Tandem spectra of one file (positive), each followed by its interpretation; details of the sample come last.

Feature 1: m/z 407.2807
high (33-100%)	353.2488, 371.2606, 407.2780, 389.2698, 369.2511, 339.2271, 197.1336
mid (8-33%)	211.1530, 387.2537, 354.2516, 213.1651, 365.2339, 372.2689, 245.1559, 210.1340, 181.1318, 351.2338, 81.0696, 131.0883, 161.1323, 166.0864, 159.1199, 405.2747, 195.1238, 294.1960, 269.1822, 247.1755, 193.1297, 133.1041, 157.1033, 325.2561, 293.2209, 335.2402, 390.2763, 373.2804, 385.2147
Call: Main product ions: 371.2606 C24H35O3+, 353.2488 C24H33O2+. The ion is C24H39O5+. Retention 4.7 min.
Candidates for C24H38O5 [M+H]+, with the chance of each: 3-alpha-7-beta-12-keto, CC(CCC(=O)O)C1CCC2C3C(O)CC4CC(O)CCC4(C)C3CC(=O)C12C, p=0.04; CC(CCC(=O)O)C1CCC2C(CC=O)C(C3(C)CCC(O)CC3=O)CCC12C, p=0.04; CC(CCC(=O)O)C1CCC2C3C(=CC(O)C12C)C1(C)CCC(O)CC1CC3O, p=0.03; CC(CCC(=O)O)C1CCC2C3C(=O)CC4CC(O)CCC4(C)C3C(O)CC12C, p=0.03; other, p=0.86

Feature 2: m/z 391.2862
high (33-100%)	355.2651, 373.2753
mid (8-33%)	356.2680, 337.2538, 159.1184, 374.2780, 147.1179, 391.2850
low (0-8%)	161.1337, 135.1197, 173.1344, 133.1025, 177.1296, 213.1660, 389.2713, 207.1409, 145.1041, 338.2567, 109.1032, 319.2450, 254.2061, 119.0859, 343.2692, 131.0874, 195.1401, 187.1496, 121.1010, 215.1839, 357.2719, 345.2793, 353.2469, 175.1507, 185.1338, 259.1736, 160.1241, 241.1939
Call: The ion is C24H39O4+. Class: Steroids and steroid derivatives. Retention 5.0 min.

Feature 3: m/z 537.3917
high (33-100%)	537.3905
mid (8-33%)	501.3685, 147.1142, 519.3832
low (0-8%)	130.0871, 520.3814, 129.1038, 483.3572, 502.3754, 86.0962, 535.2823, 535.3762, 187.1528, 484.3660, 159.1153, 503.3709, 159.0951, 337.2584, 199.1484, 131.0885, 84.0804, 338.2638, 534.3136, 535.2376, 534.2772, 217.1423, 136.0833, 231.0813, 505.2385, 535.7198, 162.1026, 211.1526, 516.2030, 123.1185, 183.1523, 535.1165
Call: Ion C30H53N2O6+, likely [M+H]+ of C30H52N2O6; structure open. Retention 3.8 min.

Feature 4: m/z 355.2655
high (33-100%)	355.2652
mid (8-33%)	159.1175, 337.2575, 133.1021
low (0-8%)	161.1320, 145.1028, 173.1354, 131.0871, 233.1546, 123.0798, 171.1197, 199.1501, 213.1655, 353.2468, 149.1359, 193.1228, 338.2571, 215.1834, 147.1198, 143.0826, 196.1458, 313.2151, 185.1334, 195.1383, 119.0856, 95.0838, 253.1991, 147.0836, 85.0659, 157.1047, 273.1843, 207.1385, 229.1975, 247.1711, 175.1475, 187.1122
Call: The ion is C24H35O2+. Possibly formed in the source. Retention 5.0 min.

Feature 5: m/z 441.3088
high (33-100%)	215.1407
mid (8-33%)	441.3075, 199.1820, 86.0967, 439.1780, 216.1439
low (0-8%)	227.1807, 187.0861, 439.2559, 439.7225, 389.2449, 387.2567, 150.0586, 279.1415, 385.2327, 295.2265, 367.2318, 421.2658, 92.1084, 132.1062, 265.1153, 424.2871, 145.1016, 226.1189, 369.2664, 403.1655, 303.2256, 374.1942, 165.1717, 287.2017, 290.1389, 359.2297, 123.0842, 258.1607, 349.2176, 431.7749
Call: Ion C22H41N4O5+, likely [M+H]+ of C22H40N4O5; structure open. Retention 3.9 min.
Candidates for C22H40N4O5 [M+H]+, with the chance of each: CC(C)CC(N)C(=O)NC(CC(C)C)C(=O)N1CCCC1C(=O)NC(C(=O)O)C(C)C (in silico), p=0.05; CCC(C)C(NC(=O)C(N)CC(C)C)C(=O)N1CCCC1C(=O)NC(C(=O)O)C(C)C (in silico), p=0.03; CCC(C)C(N)C(=O)NC(CC(C)C)C(=O)N1CCCC1C(=O)NC(C(=O)O)C(C)C (in silico), p=0.03; other, p=0.89

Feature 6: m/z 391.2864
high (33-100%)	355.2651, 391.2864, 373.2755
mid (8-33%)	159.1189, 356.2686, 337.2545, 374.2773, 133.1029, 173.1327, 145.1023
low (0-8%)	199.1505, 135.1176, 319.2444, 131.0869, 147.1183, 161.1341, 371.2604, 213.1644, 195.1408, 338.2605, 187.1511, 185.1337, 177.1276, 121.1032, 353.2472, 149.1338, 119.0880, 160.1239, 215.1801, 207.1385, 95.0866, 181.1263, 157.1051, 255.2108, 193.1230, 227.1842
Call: Fragments: 373.2755 C24H37O3+, 355.2651 C24H35O2+, 337.2545 C24H33O+. The ion is C24H39O4+. Class: Steroids and steroid derivatives. Retention 5.3 min.

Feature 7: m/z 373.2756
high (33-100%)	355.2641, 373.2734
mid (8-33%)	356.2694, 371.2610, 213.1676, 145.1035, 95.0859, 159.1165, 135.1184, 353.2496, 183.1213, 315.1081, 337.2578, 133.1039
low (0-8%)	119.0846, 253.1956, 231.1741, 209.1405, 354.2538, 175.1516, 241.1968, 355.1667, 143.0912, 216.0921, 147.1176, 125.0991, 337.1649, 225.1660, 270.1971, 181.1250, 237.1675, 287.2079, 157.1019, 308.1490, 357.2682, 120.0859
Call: The ion is C24H37O3+. Class: Steroids and steroid derivatives. Retention 4.4 min.

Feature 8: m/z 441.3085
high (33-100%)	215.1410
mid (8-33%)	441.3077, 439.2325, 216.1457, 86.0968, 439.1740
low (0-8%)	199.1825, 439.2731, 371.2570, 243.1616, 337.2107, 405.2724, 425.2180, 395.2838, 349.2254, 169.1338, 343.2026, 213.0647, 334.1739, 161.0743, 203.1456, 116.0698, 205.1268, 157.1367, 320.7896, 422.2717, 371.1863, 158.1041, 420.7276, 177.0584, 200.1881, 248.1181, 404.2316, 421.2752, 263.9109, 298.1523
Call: Ion C22H41N4O5+, likely [M+H]+ of C22H40N4O5; structure open. Class: Polypeptides. Retention 3.9 min.
Candidates for C22H40N4O5 [M+H]+, with the chance of each: CC(C)CC(N)C(=O)NC(CC(C)C)C(=O)N1CCCC1C(=O)NC(C(=O)O)C(C)C (in silico), p=0.05; CCC(C)C(NC(=O)C(N)CC(C)C)C(=O)N1CCCC1C(=O)NC(C(=O)O)C(C)C (in silico), p=0.03; CCC(C)C(N)C(=O)NC(CC(C)C)C(=O)N1CCCC1C(=O)NC(C(=O)O)C(C)C (in silico), p=0.03; other, p=0.89

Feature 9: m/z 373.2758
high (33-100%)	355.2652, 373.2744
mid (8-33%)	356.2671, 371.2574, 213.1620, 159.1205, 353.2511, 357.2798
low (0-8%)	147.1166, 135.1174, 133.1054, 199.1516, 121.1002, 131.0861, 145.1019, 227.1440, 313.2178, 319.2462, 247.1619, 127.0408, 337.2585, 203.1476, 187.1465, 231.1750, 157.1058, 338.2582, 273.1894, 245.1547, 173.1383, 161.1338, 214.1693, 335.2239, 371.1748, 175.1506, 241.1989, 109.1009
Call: Fragment formulas: 355.2652 C24H35O2+, 213.1620 C16H21+. The ion is C24H37O3+. Class: Steroids and steroid derivatives. Retention 4.4 min.

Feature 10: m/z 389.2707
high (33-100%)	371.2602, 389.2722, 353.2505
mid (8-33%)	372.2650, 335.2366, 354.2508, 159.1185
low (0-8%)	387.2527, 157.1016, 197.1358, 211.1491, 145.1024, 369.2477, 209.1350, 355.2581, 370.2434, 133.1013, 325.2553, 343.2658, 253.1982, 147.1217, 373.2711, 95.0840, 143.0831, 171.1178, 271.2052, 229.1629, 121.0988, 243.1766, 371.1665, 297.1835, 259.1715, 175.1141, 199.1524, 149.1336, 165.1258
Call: The ion is C24H37O4+. Class: Steroids and steroid derivatives. Retention 4.3 min.

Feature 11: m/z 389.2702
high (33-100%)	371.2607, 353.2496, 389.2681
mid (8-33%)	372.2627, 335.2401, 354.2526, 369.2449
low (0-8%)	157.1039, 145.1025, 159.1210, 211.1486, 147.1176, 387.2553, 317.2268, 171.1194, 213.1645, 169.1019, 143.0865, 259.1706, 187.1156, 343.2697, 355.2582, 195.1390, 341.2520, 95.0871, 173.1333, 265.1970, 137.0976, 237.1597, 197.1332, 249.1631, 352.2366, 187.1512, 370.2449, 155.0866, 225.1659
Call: The ion is C24H37O4+. Class: Steroids and steroid derivatives. Retention 4.2 min.

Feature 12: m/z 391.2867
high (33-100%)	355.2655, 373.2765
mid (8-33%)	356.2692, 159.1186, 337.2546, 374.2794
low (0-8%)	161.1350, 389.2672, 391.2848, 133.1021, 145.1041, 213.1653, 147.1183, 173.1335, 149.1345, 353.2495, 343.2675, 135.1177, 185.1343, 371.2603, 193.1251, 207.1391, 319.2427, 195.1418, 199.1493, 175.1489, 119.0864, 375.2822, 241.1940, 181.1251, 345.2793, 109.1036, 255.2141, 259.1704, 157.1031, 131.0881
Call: The ion is C24H39O4+. Retention 5.0 min.

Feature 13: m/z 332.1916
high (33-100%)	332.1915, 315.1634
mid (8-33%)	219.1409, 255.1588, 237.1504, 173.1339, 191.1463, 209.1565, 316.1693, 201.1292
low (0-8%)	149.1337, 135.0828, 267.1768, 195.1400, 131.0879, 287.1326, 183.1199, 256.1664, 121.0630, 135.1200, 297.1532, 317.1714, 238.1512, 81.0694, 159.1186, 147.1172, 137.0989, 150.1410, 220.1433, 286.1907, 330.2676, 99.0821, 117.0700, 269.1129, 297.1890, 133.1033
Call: The ion is C16H30NO4S+. Retention 4.0 min.

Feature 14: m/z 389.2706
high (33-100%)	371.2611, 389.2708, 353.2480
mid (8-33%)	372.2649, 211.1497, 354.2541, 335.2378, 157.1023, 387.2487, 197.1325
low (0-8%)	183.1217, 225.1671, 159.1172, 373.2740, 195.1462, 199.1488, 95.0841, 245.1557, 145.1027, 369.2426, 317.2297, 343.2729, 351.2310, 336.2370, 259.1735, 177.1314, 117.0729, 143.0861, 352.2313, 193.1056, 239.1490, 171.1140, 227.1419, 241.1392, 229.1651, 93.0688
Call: Fragment formulas: 371.2611 C24H35O3+, 353.2480 C24H33O2+, 211.1497 C16H19+. The ion is C24H37O4+. Retention 4.3 min.

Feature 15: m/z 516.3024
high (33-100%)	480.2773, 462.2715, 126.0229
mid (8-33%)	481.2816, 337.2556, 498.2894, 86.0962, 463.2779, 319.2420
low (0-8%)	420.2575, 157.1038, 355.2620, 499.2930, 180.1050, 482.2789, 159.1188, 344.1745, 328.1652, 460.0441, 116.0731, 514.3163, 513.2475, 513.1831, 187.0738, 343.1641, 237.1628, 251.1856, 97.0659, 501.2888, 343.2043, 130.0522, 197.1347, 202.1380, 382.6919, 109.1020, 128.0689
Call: The precursor loses H2O (water) to 498.2894, H4O2 (two waters) to 480.2773. C26H45NO7S, [M+H]+: taurohyocholic acid or an isomer (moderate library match). CC(CCC(=O)NCCS(=O)(=O)O)C1CCC2C3C(O)C(O)C4CC(O)CCC4(C)C3CCC12C. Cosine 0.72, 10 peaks. Retention 4.0 min.

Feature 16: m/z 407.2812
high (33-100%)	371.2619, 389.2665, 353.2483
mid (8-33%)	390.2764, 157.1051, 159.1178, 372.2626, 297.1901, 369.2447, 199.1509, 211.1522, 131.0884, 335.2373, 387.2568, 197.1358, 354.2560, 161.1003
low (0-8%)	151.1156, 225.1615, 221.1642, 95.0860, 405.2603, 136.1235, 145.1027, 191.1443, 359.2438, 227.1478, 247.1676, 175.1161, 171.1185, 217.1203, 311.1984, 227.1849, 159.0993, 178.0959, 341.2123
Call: The ion is C24H39O5+. Retention 3.8 min.

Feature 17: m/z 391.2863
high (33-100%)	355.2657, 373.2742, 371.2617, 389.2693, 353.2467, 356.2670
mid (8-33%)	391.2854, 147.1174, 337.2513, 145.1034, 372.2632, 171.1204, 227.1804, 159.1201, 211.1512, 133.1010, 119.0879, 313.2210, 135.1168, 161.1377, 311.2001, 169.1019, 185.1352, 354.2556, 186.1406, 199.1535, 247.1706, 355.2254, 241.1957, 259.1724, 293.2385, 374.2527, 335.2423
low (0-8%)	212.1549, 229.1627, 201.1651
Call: The ion is C24H39O4+. Class: Steroids and steroid derivatives. Retention 4.8 min.

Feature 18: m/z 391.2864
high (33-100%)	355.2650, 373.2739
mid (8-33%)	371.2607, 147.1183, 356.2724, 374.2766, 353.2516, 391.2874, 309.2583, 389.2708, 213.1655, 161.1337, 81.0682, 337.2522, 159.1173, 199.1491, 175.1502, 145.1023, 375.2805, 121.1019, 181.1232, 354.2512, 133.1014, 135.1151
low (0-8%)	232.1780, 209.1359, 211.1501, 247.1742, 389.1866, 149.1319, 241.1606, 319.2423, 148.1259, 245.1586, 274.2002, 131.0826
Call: The ion is C24H39O4+. Retention 4.8 min.

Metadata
Organism: Mus musculus
Mass spectrometer: maXis
Run details: method: reverse phase C18, ESI positive, maXis Impact HD; material: feces; antibiotics: none; extract: ethanol-water (9:1); genotype: Cd8a knockout; strain: C57Bl/6; time: 11 months; treatment: high-fat diet; health: NASH, HCC, CD8KO
Study: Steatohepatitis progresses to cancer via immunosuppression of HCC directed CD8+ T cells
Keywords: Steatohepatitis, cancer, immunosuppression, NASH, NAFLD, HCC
